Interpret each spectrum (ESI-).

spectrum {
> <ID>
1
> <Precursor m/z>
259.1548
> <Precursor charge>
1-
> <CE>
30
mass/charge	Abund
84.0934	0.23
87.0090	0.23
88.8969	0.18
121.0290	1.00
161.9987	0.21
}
Ion formula C13H23O5-; adduct and structure open. Estimated probability 0.94. Eluted at 24.8 min.
Fragment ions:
  87.0090: C3H3O3-
  121.0290: C7H5O2-

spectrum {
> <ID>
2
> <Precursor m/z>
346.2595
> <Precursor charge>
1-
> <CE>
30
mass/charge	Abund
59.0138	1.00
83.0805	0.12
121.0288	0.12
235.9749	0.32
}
Ion formula C18H36NO5-; adduct and structure open. Estimated probability 0.98. Eluted at 24.7 min.
Fragment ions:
  59.0138: C2H3O2-
  121.0288: C7H5O2-
Structure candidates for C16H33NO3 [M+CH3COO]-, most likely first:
  Lauryl diethanolamide, CCCCCCCCCCCC(=O)N(CCO)CCO, p=0.28
  N-[2-(2-hydroxyethoxy)ethyl]dodecanamide, CCCCCCCCCCCC(=O)NCCOCCO, p=0.04
  none of these, p=0.68

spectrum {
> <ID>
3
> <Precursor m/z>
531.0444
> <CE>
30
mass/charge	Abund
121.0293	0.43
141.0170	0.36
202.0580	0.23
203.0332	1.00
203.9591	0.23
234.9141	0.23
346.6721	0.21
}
No annotation. Eluted at 24.8 min.

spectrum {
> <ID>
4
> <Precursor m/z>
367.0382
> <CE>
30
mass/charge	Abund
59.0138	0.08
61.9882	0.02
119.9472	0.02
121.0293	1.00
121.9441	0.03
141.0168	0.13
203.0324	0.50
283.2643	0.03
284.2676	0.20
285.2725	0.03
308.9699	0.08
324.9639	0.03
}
Not annotated. Eluted at 24.6 min.

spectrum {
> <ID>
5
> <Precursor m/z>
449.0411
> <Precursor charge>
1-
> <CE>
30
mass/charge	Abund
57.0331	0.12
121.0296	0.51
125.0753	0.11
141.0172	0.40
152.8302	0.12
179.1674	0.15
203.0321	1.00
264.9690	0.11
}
No confident match or formula. Eluted at 24.7 min.

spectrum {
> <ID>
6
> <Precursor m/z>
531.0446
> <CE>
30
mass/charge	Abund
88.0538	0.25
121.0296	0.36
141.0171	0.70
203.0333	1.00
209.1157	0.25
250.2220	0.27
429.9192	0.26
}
Not annotated. Eluted at 24.7 min.

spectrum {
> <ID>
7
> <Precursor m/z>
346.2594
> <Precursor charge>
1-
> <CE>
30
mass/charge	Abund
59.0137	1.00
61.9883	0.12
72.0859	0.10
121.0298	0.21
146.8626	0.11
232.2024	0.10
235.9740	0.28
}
Ion formula C18H36NO5-; adduct and structure open. Estimated probability 0.98. Eluted at 24.6 min.
Fragment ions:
  59.0137: C2H3O2-
  121.0298: C7H5O2-

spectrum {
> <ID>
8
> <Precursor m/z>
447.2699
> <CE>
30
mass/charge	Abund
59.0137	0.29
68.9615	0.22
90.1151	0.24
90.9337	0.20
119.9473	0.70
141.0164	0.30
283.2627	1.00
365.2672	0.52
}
No confident match or formula. Eluted at 24.9 min.

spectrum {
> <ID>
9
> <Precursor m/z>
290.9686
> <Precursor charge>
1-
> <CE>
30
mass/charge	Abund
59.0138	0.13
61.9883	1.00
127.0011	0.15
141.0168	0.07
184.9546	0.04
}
No annotation. Eluted at 24.8 min.

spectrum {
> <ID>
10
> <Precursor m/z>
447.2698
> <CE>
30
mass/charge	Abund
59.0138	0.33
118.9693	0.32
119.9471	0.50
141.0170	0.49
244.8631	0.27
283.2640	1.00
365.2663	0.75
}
No confident match or formula. Eluted at 24.8 min.

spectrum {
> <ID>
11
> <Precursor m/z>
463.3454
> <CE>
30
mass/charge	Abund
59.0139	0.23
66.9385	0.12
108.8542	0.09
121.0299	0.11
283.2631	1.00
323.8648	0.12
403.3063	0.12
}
Unassigned. Eluted at 24.8 min.

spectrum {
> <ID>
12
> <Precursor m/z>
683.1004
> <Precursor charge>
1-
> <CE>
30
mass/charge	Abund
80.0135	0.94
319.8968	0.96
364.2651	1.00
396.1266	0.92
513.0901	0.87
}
No confident match or formula. Eluted at 24.9 min.

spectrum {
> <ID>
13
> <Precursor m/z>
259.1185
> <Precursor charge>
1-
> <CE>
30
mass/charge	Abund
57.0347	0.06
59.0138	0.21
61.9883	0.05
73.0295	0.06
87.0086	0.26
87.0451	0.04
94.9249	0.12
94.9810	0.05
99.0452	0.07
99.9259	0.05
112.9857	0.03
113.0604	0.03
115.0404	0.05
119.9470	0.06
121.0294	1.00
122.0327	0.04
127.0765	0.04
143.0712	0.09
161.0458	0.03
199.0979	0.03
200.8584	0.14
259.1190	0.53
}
Ion formula C12H19O6-; adduct and structure open. Estimated probability 0.97. Eluted at 24.7 min.
Fragment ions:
  57.0347: C3H5O-
  59.0138: C2H3O2-
  73.0295: C3H5O2-
  87.0086: C3H3O3-
  87.0451: C4H7O2-
  99.0452: C5H7O2-
  115.0404: C5H7O3-
  121.0294: C7H5O2-
  143.0712: C7H11O3-
  259.1190: C12H19O6- precursor

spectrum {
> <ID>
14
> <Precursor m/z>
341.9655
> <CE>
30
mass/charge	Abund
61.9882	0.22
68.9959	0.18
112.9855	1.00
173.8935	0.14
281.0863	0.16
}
No confident match or formula. Eluted at 24.8 min.

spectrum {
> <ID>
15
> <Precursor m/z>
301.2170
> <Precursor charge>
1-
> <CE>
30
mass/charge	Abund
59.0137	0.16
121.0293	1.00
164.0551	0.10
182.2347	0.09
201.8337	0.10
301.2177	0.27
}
Ion formula C20H29O2-; adduct and structure open. Estimated probability 0.99. Eluted at 24.8 min.
Fragment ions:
  59.0137: C2H3O2-
  121.0293: C7H5O2-
  301.2177: C20H29O2- precursor

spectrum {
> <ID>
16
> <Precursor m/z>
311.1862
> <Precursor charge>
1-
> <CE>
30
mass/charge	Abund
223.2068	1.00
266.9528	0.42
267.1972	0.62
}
Ion formula C17H27O5-; adduct and structure open. Estimated probability 0.90. Eluted at 24.9 min.
Fragment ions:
  223.2068: C15H27O- (loss of C2O4)
  267.1972: C16H27O3- (loss of CO2)

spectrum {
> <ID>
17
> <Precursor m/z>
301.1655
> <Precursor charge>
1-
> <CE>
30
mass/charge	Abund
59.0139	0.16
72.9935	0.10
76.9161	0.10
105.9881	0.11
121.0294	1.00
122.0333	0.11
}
Ion formula C15H25O6-; adduct and structure open. Estimated probability 0.96. Eluted at 24.8 min.
Fragment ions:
  59.0139: C2H3O2-
  72.9935: C2HO3-
  121.0294: C7H5O2-

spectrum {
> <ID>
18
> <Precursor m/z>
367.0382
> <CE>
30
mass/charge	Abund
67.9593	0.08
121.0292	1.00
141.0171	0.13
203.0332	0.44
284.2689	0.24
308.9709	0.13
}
No confident match or formula. Eluted at 24.8 min.

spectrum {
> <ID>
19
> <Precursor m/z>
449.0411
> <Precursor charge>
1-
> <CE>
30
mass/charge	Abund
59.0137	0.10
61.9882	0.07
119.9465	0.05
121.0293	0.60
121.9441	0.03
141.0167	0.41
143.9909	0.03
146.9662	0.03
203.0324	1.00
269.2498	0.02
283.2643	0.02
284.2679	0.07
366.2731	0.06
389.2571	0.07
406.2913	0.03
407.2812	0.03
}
Unknown. Eluted at 24.6 min.

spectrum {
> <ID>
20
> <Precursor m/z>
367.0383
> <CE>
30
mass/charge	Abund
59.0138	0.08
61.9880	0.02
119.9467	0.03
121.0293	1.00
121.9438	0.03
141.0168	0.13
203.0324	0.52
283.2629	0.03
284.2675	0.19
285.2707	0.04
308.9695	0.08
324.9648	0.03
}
Not annotated. Eluted at 24.7 min.

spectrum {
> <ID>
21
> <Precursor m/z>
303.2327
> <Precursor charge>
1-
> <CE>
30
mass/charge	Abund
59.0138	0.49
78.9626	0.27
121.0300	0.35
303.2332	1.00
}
Ion formula C20H31O2-; adduct and structure open. Estimated probability 0.94. Eluted at 24.6 min.
Fragment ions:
  59.0138: C2H3O2-
  121.0300: C7H5O2-
  303.2332: C20H31O2- precursor

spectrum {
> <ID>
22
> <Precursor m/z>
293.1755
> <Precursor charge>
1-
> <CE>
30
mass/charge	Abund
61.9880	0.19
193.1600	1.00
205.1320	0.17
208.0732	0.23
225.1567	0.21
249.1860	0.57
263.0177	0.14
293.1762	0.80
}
Ion formula C17H25O4-; adduct and structure open. Estimated probability 0.99. Eluted at 24.9 min.
Fragment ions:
  193.1600: C13H21O-
  208.0732: C11H12O4-•
  249.1860: C16H25O2- (loss of CO2)
  293.1762: C17H25O4- precursor

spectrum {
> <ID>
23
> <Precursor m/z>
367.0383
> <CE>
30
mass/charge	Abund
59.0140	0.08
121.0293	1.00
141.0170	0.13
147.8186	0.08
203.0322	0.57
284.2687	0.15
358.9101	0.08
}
Unassigned. Eluted at 24.9 min.

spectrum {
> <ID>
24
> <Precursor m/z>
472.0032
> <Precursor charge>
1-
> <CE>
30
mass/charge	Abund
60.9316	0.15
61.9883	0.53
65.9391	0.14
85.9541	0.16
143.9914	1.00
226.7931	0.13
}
Unassigned. Eluted at 24.7 min.

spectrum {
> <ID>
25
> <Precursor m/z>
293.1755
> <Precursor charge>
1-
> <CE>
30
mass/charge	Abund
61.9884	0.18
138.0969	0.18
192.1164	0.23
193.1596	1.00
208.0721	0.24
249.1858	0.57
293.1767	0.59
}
Ion formula C17H25O4-; adduct and structure open. Estimated probability 0.99. Eluted at 24.7 min.
Fragment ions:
  192.1164: C12H16O2-•
  193.1596: C13H21O-
  249.1858: C16H25O2- (loss of CO2)
  293.1767: C17H25O4- precursor

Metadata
Species: Caenorhabditis elegans
Instrument: Thermo Orbitrap ID-X Tribrid
Study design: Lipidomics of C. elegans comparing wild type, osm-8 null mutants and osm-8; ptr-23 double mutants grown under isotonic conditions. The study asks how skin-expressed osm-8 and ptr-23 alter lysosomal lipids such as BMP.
Time: day 1 adult
Genotype: wild type
Medium: NGM plates with OP50, 51 mM NaCl
Material: whole worms (day 1 adults)
Method: negative mode lipidomics, C18
Dataset: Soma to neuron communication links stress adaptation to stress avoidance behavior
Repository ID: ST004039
